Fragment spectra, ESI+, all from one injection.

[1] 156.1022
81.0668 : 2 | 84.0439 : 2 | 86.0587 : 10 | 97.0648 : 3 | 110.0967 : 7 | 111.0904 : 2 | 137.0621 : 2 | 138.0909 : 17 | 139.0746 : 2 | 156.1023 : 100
Composition C8H14NO2+; not identified further. Eluted at 2.6 min.
Structure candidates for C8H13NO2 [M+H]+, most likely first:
- Retronecine, OCC1=CCN2CCC(O)C12 21%
- something else 79%
Assigned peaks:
- 156.1023 C8H14NO2+ precursor
- 139.0746 C8H11O2+ loss of NH3
- 138.0909 C8H12NO+ loss of H2O
- 110.0967 C7H12N+ loss of CH2O2
- 97.0648 C6H9O+ loss of C2H5NO
- 84.0439 C4H6NO+ loss of C4H8O

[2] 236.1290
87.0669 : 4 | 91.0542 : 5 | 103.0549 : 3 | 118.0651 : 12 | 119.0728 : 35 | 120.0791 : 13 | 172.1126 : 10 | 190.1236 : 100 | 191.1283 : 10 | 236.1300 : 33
C13H18NO3+; most likely C13H17NO3 as [M+H]+. No structure assigned. Class: Carboxylic acids and derivatives. Eluted at 2.6 min.
Structure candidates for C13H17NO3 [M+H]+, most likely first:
- CC(=O)C(C)NC(Cc1ccccc1)C(=O)O (in silico) 19%
- something else 81%
Assigned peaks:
- 236.1300 C13H18NO3+ precursor
- 190.1236 C12H16NO+ loss of CH2O2
- 172.1126 C12H14N+ loss of CH2O2 + H2O
- 119.0728 C8H9N+•
- 118.0651 C8H8N+
- 91.0542 C7H7+

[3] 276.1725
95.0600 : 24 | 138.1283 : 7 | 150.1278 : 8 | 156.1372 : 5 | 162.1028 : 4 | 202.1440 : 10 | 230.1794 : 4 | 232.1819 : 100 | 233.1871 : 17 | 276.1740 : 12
Composition C15H22N3O2+; not identified further. Eluted at 3.0 min.
Structure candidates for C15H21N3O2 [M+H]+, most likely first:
- CCCCCc1cccn1C(Cc1cnc[nH]1)C(=O)O (in silico) 12%
- something else 88%
Assigned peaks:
- 276.1740 C15H22N3O2+ precursor
- 232.1819 C14H22N3+ loss of CO2
- 162.1028 C9H12N3+
- 150.1278 C10H16N+
- 138.1283 C9H16N+
- 95.0600 C5H7N2+

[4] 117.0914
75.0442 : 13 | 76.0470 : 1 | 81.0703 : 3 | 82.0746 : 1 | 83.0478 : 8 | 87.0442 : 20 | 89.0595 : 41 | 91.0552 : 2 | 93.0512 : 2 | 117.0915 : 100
C6H13O2+; most likely C6H12O2 as [M+H]+. No structure assigned. Class: Fatty Acyls. Eluted at 3.2 min.
Structure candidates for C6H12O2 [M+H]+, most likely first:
- hexanoate, CCCCCC(=O)O 37%
- 4-Methylvaleric acid, CC(C)CCC(=O)O 7%
- 2-Methylvaleric Acid, CCCC(C)C(=O)O 4%
- 2,2-dimethylbutyric acid, CCC(C)(C)C(=O)O 3%
- 2-ethylbutyric acid, CCC(CC)C(=O)O 3%
- something else 46%
Assigned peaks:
- 117.0915 C6H13O2+ precursor
- 89.0595 C4H9O2+ loss of C2H4
- 87.0442 C4H7O2+ loss of C2H6
- 81.0703 C6H9+ loss of 2 H2O
- 75.0442 C3H7O2+ loss of C3H6

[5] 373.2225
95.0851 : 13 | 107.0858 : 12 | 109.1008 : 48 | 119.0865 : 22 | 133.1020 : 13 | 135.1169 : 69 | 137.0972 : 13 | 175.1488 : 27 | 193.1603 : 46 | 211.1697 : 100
[M+H]+ of C19H32O7; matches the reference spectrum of CC1=C(CCC(C)OC2OC(CO)C(O)C(O)C2O)C(C)(C)CC(=O)C1. The spectrum does not separate it from 3,5,5-Trimethyl-4-[3-(beta-D-glucopyranosyloxy)butyl]-2-cyclohexene-1-one (CC1=CC(=O)CC(C)(C)C1CCC(C)OC1OC(CO)C(O)C(O)C1O). Eluted at 3.0 min.
Assigned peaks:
- 211.1697 C13H23O2+
- 175.1488 C13H19+
- 137.0972 C9H13O+
- 135.1169 C10H15+
- 133.1020 C10H13+
- 119.0865 C9H11+
- 109.1008 C8H13+
- 107.0858 C8H11+
- 95.0851 C7H11+

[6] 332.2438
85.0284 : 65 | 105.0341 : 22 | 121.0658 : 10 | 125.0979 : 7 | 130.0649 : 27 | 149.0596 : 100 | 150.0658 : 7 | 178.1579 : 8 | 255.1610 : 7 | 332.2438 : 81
[M+H]+ of CAR 10:0;O, C17H33NO5 (rule-based lipid annotation). Only the carbons, unsaturation and extra oxygens of the chain are known. Eluted at 3.2 min.
Assigned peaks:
- 332.2438 C17H34NO5+ precursor
- 149.0596 C9H9O2+
- 130.0649 C9H8N+
- 121.0658 C8H9O+
- 105.0341 C7H5O+
- 85.0284 C4H5O2+

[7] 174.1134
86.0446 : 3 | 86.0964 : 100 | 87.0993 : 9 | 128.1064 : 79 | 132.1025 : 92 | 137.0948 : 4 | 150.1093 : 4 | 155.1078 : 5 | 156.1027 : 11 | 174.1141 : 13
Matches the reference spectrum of N-acetyl-l-leucine. Formula C8H15NO3, ion [M+H]+, structure C(=O)(O)C(CC(C)C)NC(C)=O. Could also be N-Acetyl-D-allo-isoleucine (CCC(C)C(NC(C)=O)C(=O)O). Compound class: Organic acids and derivatives / Carboxylic acids and derivatives. Eluted at 2.8 min.
Assigned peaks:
- 174.1141 C8H16NO3+ precursor
- 156.1027 C8H14NO2+ loss of H2O
- 132.1025 C6H14NO2+ loss of C2H2O
- 128.1064 C7H14NO+ loss of CH2O2
- 86.0964 C5H12N+ loss of C3H4O3

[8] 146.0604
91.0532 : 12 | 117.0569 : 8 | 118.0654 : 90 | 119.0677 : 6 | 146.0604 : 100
Composition C9H8NO+; not identified further. Eluted at 3.0 min.
Assigned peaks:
- 146.0604 C9H8NO+ precursor
- 118.0654 C8H8N+ loss of CO

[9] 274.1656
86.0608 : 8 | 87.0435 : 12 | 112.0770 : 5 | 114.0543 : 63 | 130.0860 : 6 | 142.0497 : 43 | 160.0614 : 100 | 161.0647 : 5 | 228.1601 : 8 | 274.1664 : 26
C13H24NO5+; most likely C13H23NO5 as [M+H]+. No structure assigned. Class: Carboxylic acids and derivatives. Eluted at 2.8 min.
Structure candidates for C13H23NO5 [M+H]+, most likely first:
- CCCCCC(=O)CC(NCCCC(=O)O)C(=O)O (in silico) 21%
- something else 79%
Assigned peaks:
- 274.1664 C13H24NO5+ precursor
- 228.1601 C12H22NO3+ loss of CH2O2
- 160.0614 C6H10NO4+
- 142.0497 C6H8NO3+
- 130.0860 C6H12NO2+
- 114.0543 C5H8NO2+
- 87.0435 C4H7O2+
- 86.0608 C4H8NO+

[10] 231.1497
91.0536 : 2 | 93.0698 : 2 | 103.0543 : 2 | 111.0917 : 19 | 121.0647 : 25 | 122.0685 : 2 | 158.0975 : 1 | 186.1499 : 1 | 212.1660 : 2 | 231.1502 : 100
Composition C14H19N2O+; not identified further. Eluted at 2.8 min.
Assigned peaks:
- 231.1502 C14H19N2O+ precursor
- 158.0975 C11H12N+ loss of C3H7NO
- 121.0647 C8H9O+
- 111.0917 C6H11N2+
- 103.0543 C8H7+
- 93.0698 C7H9+
- 91.0536 C7H7+

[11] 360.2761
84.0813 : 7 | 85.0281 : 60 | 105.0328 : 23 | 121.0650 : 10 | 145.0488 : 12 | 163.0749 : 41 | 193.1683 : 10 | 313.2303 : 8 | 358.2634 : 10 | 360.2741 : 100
[M+H]+ of CAR 12:0;O, C19H37NO5 (rule-based lipid annotation). The places of the oxygens and of any double bond are not determined. Eluted at 3.6 min.
Assigned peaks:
- 360.2741 C19H38NO5+ precursor
- 163.0749 C10H11O2+
- 145.0488 C6H9O4+
- 121.0650 C8H9O+
- 105.0328 C7H5O+
- 85.0281 C4H5O2+
- 84.0813 C5H10N+

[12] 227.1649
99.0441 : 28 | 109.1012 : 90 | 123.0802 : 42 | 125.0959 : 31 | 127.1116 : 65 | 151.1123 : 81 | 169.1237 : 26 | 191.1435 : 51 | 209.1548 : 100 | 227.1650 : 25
Composition C13H23O3+; not identified further. Eluted at 2.9 min.
Assigned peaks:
- 227.1650 C13H23O3+ precursor
- 209.1548 C13H21O2+ loss of H2O
- 191.1435 C13H19O+ loss of 2 H2O
- 151.1123 C10H15O+ loss of C3H8O2
- 127.1116 C8H15O+
- 125.0959 C8H13O+
- 123.0802 C8H11O+
- 109.1012 C8H13+
- 99.0441 C5H7O2+

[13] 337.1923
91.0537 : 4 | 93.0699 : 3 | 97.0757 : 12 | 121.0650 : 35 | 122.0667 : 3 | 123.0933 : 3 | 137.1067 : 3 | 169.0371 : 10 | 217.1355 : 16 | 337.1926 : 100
Composition C21H25N2O2+; not identified further. Eluted at 2.9 min.
Assigned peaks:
- 337.1926 C21H25N2O2+ precursor
- 137.1067 C8H13N2+
- 121.0650 C8H9O+
- 97.0757 C5H9N2+
- 93.0699 C7H9+
- 91.0537 C7H7+

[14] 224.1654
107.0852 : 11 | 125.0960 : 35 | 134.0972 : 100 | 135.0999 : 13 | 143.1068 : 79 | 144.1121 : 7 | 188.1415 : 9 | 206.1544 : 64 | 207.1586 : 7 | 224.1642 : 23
C13H22NO2+; most likely C13H21NO2 as [M+H]+. No structure assigned. Eluted at 3.6 min.
Assigned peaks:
- 224.1642 C13H22NO2+ precursor
- 206.1544 C13H20NO+ loss of H2O
- 143.1068 C8H15O2+ loss of C5H7N
- 134.0972 C9H12N+ loss of C4H10O2
- 125.0960 C8H13O+ loss of C5H9NO
- 107.0852 C8H11+

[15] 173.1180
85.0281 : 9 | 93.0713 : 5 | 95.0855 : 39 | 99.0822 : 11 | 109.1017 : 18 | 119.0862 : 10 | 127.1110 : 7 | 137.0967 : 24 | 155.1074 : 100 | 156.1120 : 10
C9H17O3+; most likely C9H16O3 as [M+H]+. No structure assigned. Eluted at 3.3 min.
Structure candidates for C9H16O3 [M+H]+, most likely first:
- 4-oxononanoic acid, CCCCCC(=O)CCC(=O)O 20%
- 6-(2-hydroxybutyl)oxan-2-one, CCC(O)CC1CCCC(=O)O1 6%
- something else 74%
Assigned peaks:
- 155.1074 C9H15O2+ loss of H2O
- 137.0967 C9H13O+ loss of 2 H2O
- 127.1110 C8H15O+ loss of CH2O2
- 119.0862 C9H11+ loss of 3 H2O
- 109.1017 C8H13+ loss of CH2O2 + H2O
- 95.0855 C7H11+ loss of C2H6O3
- 85.0281 C4H5O2+ loss of C5H12O

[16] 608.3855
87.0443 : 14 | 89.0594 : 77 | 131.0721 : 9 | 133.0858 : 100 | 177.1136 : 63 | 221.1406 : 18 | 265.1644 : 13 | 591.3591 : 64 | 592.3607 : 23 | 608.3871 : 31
Tentative: HO-PEG13-OH (C26H54O14, [M+NH4]+), OCCOCCOCCOCCOCCOCCOCCOCCOCCOCCOCCOCCOCCO, or a close isomer. Eluted at 2.9 min.
Assigned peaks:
- 608.3871 C26H58NO14+ precursor
- 265.1644 C12H25O6+
- 221.1406 C13H19NO2+•
- 133.0858 C6H13O3+
- 89.0594 C4H9O2+
- 87.0443 C4H7O2+

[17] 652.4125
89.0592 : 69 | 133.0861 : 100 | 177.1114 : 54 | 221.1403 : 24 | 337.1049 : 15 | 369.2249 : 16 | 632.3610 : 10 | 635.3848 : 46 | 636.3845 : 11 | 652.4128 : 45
Composition C28H62NO15+; not identified further. Class: Organooxygen compounds. Eluted at 2.9 min.
Assigned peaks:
- 652.4128 C28H62NO15+ precursor
- 635.3848 C28H59O15+ loss of NH3
- 221.1403 C13H19NO2+•
- 177.1114 C8H17O4+
- 133.0861 C6H13O3+
- 89.0592 C4H9O2+

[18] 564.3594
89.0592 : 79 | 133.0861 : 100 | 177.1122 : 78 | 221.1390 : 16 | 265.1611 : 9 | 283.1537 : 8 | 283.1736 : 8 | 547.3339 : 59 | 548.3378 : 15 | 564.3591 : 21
[M+NH4]+ of C24H50O13. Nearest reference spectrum dodecaethylene glycol, OCCOCCOCCOCCOCCOCCOCCOCCOCCOCCOCCOCCO; the fit is partial, so an isomer is as likely. Class: Organic oxygen compounds / Organooxygen compounds. Eluted at 2.8 min.
Assigned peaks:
- 564.3591 C24H54NO13+ precursor
- 547.3339 C24H51O13+ loss of NH3
- 221.1390 C10H21O5+
- 177.1122 C8H17O4+
- 133.0861 C6H13O3+
- 89.0592 C4H9O2+

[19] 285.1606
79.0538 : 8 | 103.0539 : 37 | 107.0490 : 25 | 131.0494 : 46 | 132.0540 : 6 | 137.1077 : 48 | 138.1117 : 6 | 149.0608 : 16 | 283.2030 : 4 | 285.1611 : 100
Composition C17H21N2O2+; not identified further. Eluted at 2.9 min.
Assigned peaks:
- 285.1611 C17H21N2O2+ precursor
- 149.0608 C9H9O2+
- 137.1077 C8H13N2+
- 131.0494 C9H7O+
- 107.0490 C7H7O+
- 103.0539 C8H7+
- 79.0538 C6H7+

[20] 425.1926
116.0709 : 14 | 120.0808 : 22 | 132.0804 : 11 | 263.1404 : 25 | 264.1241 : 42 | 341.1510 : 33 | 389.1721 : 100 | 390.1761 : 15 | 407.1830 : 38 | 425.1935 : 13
C20H29N2O8+; most likely C20H28N2O8 as [M+H]+. No structure assigned. Class: Carboxylic acids and derivatives. Eluted at 2.7 min.
Structure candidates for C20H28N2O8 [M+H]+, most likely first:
- O=C(CNC(Cc1ccccc1)C(=O)N1CCCC1C(=O)O)C(O)C(O)C(O)CO (in silico) 11%
- O=C(O)C1CCCN1C(=O)C(Cc1ccccc1)NCC1(O)OC(CO)C(O)C1O (in silico) 4%
- something else 85%
Assigned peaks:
- 425.1935 C20H29N2O8+ precursor
- 407.1830 C20H27N2O7+ loss of H2O
- 389.1721 C20H25N2O6+ loss of 2 H2O
- 341.1510 C19H21N2O4+ loss of CH8O4
- 264.1241 C14H18NO4+
- 132.0804 C9H10N+
- 120.0808 C8H10N+
- 116.0709 C5H10NO2+

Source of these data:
Organism: Homo sapiens
Acquired on: maXis
Sample metadata: clinical group: rotavirus vaccine responder; extract: 90% ethanol; treatment: antibiotic use: <1 month; material: stool; cesarean delivery: No
Project: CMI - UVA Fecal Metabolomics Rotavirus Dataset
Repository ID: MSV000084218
